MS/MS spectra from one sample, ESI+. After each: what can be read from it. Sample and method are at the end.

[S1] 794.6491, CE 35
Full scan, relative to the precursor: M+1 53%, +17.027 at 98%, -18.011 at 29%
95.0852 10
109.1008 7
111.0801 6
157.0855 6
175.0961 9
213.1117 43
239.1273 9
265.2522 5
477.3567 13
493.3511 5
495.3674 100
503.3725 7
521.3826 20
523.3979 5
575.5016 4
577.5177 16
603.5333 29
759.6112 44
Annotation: Ion C47H88NO8+, likely [M+NH4]+ of C47H84O8; structure open. Eluted at 9.1 min.
Peaks: m/z 759.6112 C47H83O7+ | m/z 603.5333 C39H71O4+ | m/z 577.5177 C37H69O4+ | m/z 575.5016 C37H67O4+ | m/z 523.3979 C31H55O6+ | m/z 521.3826 C31H53O6+ | m/z 495.3674 C29H51O6+ | m/z 493.3511 C29H49O6+ | m/z 477.3567 C29H49O5+ | m/z 265.2522 C18H33O+ | m/z 239.1273 C13H19O4+ | m/z 213.1117 C11H17O4+ | m/z 175.0961 C8H15O4+ | m/z 157.0855 C8H13O3+ | m/z 111.0801 C7H11O+ | m/z 109.1008 C8H13+ | m/z 95.0852 C7H11+

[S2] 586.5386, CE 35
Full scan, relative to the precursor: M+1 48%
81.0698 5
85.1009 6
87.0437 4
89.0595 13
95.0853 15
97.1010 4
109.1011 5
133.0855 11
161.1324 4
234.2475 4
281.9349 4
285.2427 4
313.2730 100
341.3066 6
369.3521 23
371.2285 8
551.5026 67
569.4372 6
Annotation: [M+NH4]+ of DG 16:0_16:0, C35H68O5 (rule-based lipid annotation). Branching and the place of the chain on the backbone are not determined. Eluted at 9.1 min.
Peaks: m/z 551.5026 C35H67O4+ | m/z 313.2730 C19H37O3+ | m/z 109.1011 C8H13+ | m/z 97.1010 C7H13+ | m/z 95.0853 C7H11+ | m/z 85.1009 C6H13+ | m/z 81.0698 C6H9+

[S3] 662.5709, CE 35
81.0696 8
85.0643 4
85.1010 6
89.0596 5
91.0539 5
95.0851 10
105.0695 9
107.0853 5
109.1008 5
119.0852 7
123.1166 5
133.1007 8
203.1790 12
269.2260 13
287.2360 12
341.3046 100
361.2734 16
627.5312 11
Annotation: Fragments are those of a diacylglycerol. Mass fits DG 18:0_20:4, C41H72O5, as [M+NH4]+. Eluted at 9.2 min.
Peaks: m/z 627.5312 C41H71O4+ | m/z 361.2734 C23H37O3+ | m/z 341.3046 C21H41O3+ | m/z 287.2360 C20H31O+ | m/z 269.2260 C20H29+ | m/z 203.1790 C15H23+ | m/z 133.1007 C10H13+ | m/z 123.1166 C9H15+ | m/z 119.0852 C9H11+ | m/z 109.1008 C8H13+ | m/z 107.0853 C8H11+ | m/z 105.0695 C8H9+ | m/z 95.0851 C7H11+ | m/z 91.0539 C7H7+ | m/z 85.1010 C6H13+ | m/z 85.0643 C5H9O+ | m/z 81.0696 C6H9+

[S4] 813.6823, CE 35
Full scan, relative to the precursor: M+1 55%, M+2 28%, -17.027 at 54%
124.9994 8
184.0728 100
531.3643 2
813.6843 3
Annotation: Lipid: SM 42:2;O2 (C47H93N2O6P, [M+H]+). Only the total of carbons and double bonds is known. Eluted at 9.2 min.
Peaks: m/z 813.6843 C47H94N2O6P+ precursor | m/z 184.0728 C5H15NO4P+ | m/z 124.9994 C2H6O4P+

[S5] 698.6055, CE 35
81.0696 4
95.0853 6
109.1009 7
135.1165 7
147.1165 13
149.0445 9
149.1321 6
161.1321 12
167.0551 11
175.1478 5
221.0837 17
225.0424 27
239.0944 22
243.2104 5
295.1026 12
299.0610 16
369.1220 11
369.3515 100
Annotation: Ion C45H80NO4+, likely [M+NH4]+ of C45H76O4; structure open. Class: Steroids and steroid derivatives. Eluted at 9.2 min.
Peaks: m/z 369.3515 C27H45+ | m/z 243.2104 C18H27+ | m/z 175.1478 C13H19+ | m/z 161.1321 C12H17+ | m/z 149.1321 C11H17+ | m/z 147.1165 C11H15+ | m/z 135.1165 C10H15+ | m/z 109.1009 C8H13+ | m/z 95.0853 C7H11+ | m/z 81.0696 C6H9+

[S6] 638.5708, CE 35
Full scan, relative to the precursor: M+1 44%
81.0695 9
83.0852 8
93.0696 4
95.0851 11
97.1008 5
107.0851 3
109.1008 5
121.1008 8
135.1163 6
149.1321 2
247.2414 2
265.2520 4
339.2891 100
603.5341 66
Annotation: Head-group and chain ions give diacylglycerol: DG 18:1_18:1, C39H72O5, [M+NH4]+. Eluted at 9.2 min.
Peaks: m/z 603.5341 C39H71O4+ | m/z 339.2891 C21H39O3+ | m/z 265.2520 C18H33O+ | m/z 135.1163 C10H15+ | m/z 121.1008 C9H13+ | m/z 109.1008 C8H13+ | m/z 97.1008 C7H13+ | m/z 95.0851 C7H11+ | m/z 83.0852 C6H11+ | m/z 81.0695 C6H9+

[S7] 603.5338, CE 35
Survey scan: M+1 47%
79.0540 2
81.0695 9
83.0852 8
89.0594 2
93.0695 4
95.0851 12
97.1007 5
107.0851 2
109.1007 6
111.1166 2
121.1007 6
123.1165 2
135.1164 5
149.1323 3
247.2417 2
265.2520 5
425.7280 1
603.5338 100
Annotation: Ion formula C39H71O4+; adduct and structure open. Eluted at 9.2 min.
Peaks: m/z 603.5338 C39H71O4+ precursor | m/z 265.2520 C18H33O+ | m/z 247.2417 C18H31+ | m/z 149.1323 C11H17+ | m/z 135.1164 C10H15+ | m/z 123.1165 C9H15+ | m/z 121.1007 C9H13+ | m/z 111.1166 C8H15+ | m/z 109.1007 C8H13+ | m/z 107.0851 C8H11+ | m/z 97.1007 C7H13+ | m/z 95.0851 C7H11+ | m/z 93.0695 C7H9+ | m/z 83.0852 C6H11+ | m/z 81.0695 C6H9+ | m/z 79.0540 C6H7+

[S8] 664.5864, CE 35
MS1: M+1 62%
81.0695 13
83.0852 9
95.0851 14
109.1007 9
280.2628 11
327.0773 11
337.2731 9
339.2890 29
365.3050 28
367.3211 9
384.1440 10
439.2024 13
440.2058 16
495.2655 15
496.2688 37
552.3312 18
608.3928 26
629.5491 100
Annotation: DG 38:3, C41H74O5, [M+NH4]+; diacylglycerol by its class-specific fragments. Eluted at 9.2 min.
Peaks: m/z 629.5491 C41H73O4+ | m/z 365.3050 C23H41O3+ | m/z 339.2890 C21H39O3+ | m/z 337.2731 C21H37O3+ | m/z 280.2628 C18H34NO+ | m/z 109.1007 C8H13+ | m/z 95.0851 C7H11+ | m/z 83.0852 C6H11+ | m/z 81.0695 C6H9+

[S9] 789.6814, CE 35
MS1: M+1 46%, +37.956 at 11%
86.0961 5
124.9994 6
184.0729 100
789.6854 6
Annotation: Ion C45H94N2O6P+, likely [M+H]+ of C45H93N2O6P; structure open. Eluted at 9.2 min.
Peaks: m/z 789.6854 C45H94N2O6P+ precursor | m/z 184.0729 C5H15NO4P+ | m/z 124.9994 C2H6O4P+ | m/z 86.0961 C5H12N+

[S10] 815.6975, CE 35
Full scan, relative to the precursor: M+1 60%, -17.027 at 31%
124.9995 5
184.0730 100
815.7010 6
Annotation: Ion C47H96N2O6P+, likely [M+H]+ of C47H95N2O6P; structure open. Eluted at 9.2 min.
Peaks: m/z 815.7010 C47H96N2O6P+ precursor | m/z 184.0730 C5H15NO4P+ | m/z 124.9995 C2H6O4P+

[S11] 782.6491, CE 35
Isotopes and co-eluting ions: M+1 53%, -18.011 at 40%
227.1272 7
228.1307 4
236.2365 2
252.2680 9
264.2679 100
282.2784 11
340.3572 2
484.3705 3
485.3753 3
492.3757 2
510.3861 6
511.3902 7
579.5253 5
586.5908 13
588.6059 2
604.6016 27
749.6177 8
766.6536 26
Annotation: Head-group and chain ions give hexosylceramide: HexCer 18:1;O2/22:1, C46H87NO8, [M+H]+. Double-bond positions are not determined. Eluted at 9.2 min.
Peaks: m/z 604.6016 C40H78NO2+ | m/z 586.5908 C40H76NO+ | m/z 282.2784 C18H36NO+ | m/z 264.2679 C18H34N+ | m/z 252.2680 C17H34N+ | m/z 227.1272 C12H19O4+

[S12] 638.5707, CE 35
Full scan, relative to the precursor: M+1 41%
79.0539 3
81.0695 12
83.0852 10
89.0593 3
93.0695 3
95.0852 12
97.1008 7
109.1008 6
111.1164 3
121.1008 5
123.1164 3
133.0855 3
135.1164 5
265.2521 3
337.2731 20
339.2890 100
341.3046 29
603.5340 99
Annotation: DG 18:1_18:1, C39H72O5, [M+NH4]+; diacylglycerol by its class-specific fragments. Double-bond positions are not determined. Eluted at 9.2 min.
Peaks: m/z 603.5340 C39H71O4+ | m/z 341.3046 C21H41O3+ | m/z 339.2890 C21H39O3+ | m/z 337.2731 C21H37O3+ | m/z 135.1164 C10H15+ | m/z 121.1008 C9H13+ | m/z 109.1008 C8H13+ | m/z 97.1008 C7H13+ | m/z 95.0852 C7H11+ | m/z 83.0852 C6H11+ | m/z 81.0695 C6H9+

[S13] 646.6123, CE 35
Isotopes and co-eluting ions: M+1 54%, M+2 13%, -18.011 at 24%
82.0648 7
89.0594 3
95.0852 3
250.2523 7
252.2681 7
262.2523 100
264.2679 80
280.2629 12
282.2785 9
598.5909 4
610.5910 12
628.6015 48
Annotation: Cer 42:3;O2, C42H79NO3, [M+H]+; ceramide by its class-specific fragments. Only the total of carbons and double bonds is known. Eluted at 9.3 min.
Peaks: m/z 628.6015 C42H78NO2+ | m/z 610.5910 C42H76NO+ | m/z 282.2785 C18H36NO+ | m/z 280.2629 C18H34NO+ | m/z 264.2679 C18H34N+ | m/z 262.2523 C18H32N+ | m/z 252.2681 C17H34N+ | m/z 250.2523 C17H32N+ | m/z 82.0648 C5H8N+

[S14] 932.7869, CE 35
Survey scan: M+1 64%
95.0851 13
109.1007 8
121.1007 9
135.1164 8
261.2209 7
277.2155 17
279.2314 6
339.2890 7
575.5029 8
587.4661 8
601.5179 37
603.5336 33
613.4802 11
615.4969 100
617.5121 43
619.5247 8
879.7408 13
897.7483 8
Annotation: Best ion formula, uncertain: C57H106NO8+. Eluted at 9.3 min.
Peaks: m/z 897.7483 C57H101O7+ | m/z 879.7408 C57H99O6+ | m/z 617.5121 C39H69O5+ | m/z 615.4969 C39H67O5+ | m/z 603.5336 C39H71O4+ | m/z 601.5179 C39H69O4+ | m/z 587.4661 C37H63O5+ | m/z 575.5029 C37H67O4+ | m/z 339.2890 C21H39O3+ | m/z 279.2314 C18H31O2+ | m/z 277.2155 C18H29O2+ | m/z 261.2209 C18H29O+ | m/z 135.1164 C10H15+ | m/z 121.1007 C9H13+ | m/z 109.1007 C8H13+ | m/z 95.0851 C7H11+

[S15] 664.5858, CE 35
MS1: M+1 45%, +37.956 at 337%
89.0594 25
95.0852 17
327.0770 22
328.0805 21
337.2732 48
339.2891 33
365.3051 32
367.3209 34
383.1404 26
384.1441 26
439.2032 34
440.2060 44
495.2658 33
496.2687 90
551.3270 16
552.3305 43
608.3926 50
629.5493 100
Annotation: DG 38:3, C41H74O5, [M+NH4]+; diacylglycerol by its class-specific fragments. Only the total of carbons and double bonds is known. Eluted at 9.3 min.
Peaks: m/z 629.5493 C41H73O4+ | m/z 367.3209 C23H43O3+ | m/z 365.3051 C23H41O3+ | m/z 339.2891 C21H39O3+ | m/z 337.2732 C21H37O3+ | m/z 95.0852 C7H11+

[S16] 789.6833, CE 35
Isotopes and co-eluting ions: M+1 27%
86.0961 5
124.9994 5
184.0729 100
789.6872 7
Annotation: Level 3: SM 40:0;O2 | C45H93N2O6P | [M+H]+. Eluted at 9.3 min.
Peaks: m/z 789.6872 C45H94N2O6P+ precursor | m/z 184.0729 C5H15NO4P+ | m/z 124.9994 C2H6O4P+ | m/z 86.0961 C5H12N+

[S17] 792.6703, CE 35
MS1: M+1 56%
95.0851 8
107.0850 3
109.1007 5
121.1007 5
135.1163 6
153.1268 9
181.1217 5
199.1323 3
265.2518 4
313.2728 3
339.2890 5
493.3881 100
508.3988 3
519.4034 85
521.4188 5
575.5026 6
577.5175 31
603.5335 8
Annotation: Best ion formula, uncertain: C48H90NO7+. Eluted at 9.3 min.
Peaks: m/z 603.5335 C39H71O4+ | m/z 577.5175 C37H69O4+ | m/z 575.5026 C37H67O4+ | m/z 521.4188 C32H57O5+ | m/z 519.4034 C32H55O5+ | m/z 493.3881 C30H53O5+ | m/z 339.2890 C21H39O3+ | m/z 181.1217 C11H17O2+ | m/z 153.1268 C10H17O+ | m/z 135.1163 C10H15+ | m/z 121.1007 C9H13+ | m/z 109.1007 C8H13+ | m/z 95.0851 C7H11+

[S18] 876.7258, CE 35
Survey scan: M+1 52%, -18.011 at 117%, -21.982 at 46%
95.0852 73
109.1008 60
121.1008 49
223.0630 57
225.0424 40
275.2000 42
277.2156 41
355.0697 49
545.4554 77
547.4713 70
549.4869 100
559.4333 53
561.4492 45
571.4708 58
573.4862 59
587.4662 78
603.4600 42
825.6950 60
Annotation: Ion formula C53H98NO8+; adduct and structure open. Class: Glycerolipids. Eluted at 9.3 min.
Peaks: m/z 603.4600 C37H63O6+ | m/z 587.4662 C37H63O5+ | m/z 573.4862 C37H65O4+ | m/z 571.4708 C37H63O4+ | m/z 561.4492 C35H61O5+ | m/z 559.4333 C35H59O5+ | m/z 549.4869 C35H65O4+ | m/z 547.4713 C35H63O4+ | m/z 545.4554 C35H61O4+ | m/z 277.2156 C18H29O2+ | m/z 275.2000 C18H27O2+ | m/z 223.0630 C14H9NO2+• | m/z 121.1008 C9H13+ | m/z 109.1008 C8H13+ | m/z 95.0852 C7H11+

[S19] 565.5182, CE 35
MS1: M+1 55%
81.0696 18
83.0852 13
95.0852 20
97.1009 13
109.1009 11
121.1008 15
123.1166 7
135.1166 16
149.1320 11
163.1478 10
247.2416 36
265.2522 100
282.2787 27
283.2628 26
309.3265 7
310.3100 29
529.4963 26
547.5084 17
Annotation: Best ion formula, uncertain: C36H69O4+. Eluted at 9.4 min.
Peaks: m/z 547.5084 C36H67O3+ | m/z 529.4963 C36H65O2+ | m/z 283.2628 C18H35O2+ | m/z 265.2522 C18H33O+ | m/z 247.2416 C18H31+ | m/z 163.1478 C12H19+ | m/z 149.1320 C11H17+ | m/z 135.1166 C10H15+ | m/z 123.1166 C9H15+ | m/z 121.1008 C9H13+ | m/z 109.1009 C8H13+ | m/z 97.1009 C7H13+ | m/z 95.0852 C7H11+ | m/z 83.0852 C6H11+ | m/z 81.0696 C6H9+

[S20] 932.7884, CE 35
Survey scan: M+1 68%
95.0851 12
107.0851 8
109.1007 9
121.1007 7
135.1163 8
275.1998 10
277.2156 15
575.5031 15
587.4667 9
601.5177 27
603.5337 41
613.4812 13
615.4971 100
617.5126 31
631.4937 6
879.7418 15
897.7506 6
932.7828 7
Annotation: Best ion formula, uncertain: C57H106NO8+. Eluted at 9.4 min.
Peaks: m/z 932.7828 C57H106NO8+ precursor | m/z 897.7506 C57H101O7+ | m/z 879.7418 C57H99O6+ | m/z 617.5126 C39H69O5+ | m/z 615.4971 C39H67O5+ | m/z 603.5337 C39H71O4+ | m/z 601.5177 C39H69O4+ | m/z 587.4667 C37H63O5+ | m/z 575.5031 C37H67O4+ | m/z 277.2156 C18H29O2+ | m/z 275.1998 C18H27O2+ | m/z 135.1163 C10H15+ | m/z 121.1007 C9H13+ | m/z 109.1007 C8H13+ | m/z 107.0851 C8H11+ | m/z 95.0851 C7H11+

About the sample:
Acquired on: Obitrap ID-X Tribrid
Method: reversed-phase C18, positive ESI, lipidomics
Run type: pooled QC
Sample metadata: material: Bone
Study: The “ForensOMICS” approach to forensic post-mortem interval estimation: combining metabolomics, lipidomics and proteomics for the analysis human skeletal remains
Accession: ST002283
